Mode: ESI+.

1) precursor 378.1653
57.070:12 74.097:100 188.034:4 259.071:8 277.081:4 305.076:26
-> No confident match or formula. It comes off at 193 s.

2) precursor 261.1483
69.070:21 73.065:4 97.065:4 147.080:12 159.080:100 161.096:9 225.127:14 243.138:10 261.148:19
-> Composition C16H21O3+; not identified further. It comes off at 195 s.
Fragment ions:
  261.148 = precursor
  243.138 = C16H19O2+
  225.127 = C16H17O+
  161.096 = C11H13O+
  159.080 = C11H11O+
  147.080 = C10H11O+
  69.070 = C5H9+

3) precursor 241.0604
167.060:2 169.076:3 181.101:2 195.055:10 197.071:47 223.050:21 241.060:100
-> Likely formula C13H8N2O3 ([M+H]+, ion C13H9N2O3+). It comes off at 194 s.
Fragment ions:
  241.060 = precursor
  223.050 = C13H7N2O2+
  197.071 = C12H9N2O+
  195.055 = C12H7N2O+
  169.076 = C11H9N2+
  167.060 = C11H7N2+
Structure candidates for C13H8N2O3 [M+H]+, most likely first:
  2-oxo-1H-phenazine-1-carboxylic acid, O=C(O)C1C(=O)C=Cc2nc3ccccc3nc21 19%
  6-Hydroxy-1-phenazinecarboxylic acid, O=C(O)c1cccc2nc3c(=O)cccc-3[nH]c12 6%
  not listed 75%

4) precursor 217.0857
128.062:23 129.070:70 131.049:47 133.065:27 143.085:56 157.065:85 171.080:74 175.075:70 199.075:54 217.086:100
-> Composition C13H13O3+; not identified further. It comes off at 196 s.
Fragment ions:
  217.086 = precursor
  199.075 = C13H11O2+
  175.075 = C11H11O2+
  171.080 = C12H11O+
  157.065 = C11H9O+
  143.085 = C11H11+
  133.065 = C9H9O+
  131.049 = C9H7O+
  129.070 = C10H9+
  128.062 = C10H8+•

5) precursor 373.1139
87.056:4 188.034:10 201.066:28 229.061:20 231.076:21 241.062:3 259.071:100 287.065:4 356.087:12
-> Likely formula C17H16N4O6 ([M+H]+, ion C17H17N4O6+). It comes off at 197 s.
Fragment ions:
  356.087 = C17H14N3O6+
  259.071 = C13H11N2O4+
  231.076 = C12H11N2O3+
  229.061 = C12H9N2O3+
  201.066 = C11H9N2O2+
  188.034 = C10H6NO3+

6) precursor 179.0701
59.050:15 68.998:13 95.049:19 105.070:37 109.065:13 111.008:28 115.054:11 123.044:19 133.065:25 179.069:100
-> Likely formula C10H10O3 ([M+H]+, ion C10H11O3+). It comes off at 195 s.
Fragment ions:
  179.069 = precursor
  133.065 = C9H9O+
  123.044 = C7H7O2+
  115.054 = C9H7+
  111.008 = C5H3O3+
  109.065 = C7H9O+
  105.070 = C8H9+
  95.049 = C6H7O+
  68.998 = C3HO2+
  59.050 = C3H7O+

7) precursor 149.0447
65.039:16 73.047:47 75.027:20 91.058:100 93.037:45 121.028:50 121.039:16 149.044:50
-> No annotation. It comes off at 194 s.

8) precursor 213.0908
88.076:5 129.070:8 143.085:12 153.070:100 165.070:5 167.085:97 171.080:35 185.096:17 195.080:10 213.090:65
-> Composition C14H13O2+; not identified further. It comes off at 197 s.
Fragment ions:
  213.090 = precursor
  195.080 = C14H11O+
  185.096 = C13H13O+
  171.080 = C12H11O+
  167.085 = C13H11+
  165.070 = C13H9+
  153.070 = C12H9+
  143.085 = C11H11+
  129.070 = C10H9+

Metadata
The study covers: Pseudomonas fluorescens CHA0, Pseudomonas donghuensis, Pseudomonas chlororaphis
Instrument: Q Exactive HF
Preparation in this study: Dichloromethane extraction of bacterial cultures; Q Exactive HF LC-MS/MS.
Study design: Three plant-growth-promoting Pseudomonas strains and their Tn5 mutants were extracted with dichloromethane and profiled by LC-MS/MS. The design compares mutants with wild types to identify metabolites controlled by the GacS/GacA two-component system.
Sample metadata: extract: dichloromethane
Study: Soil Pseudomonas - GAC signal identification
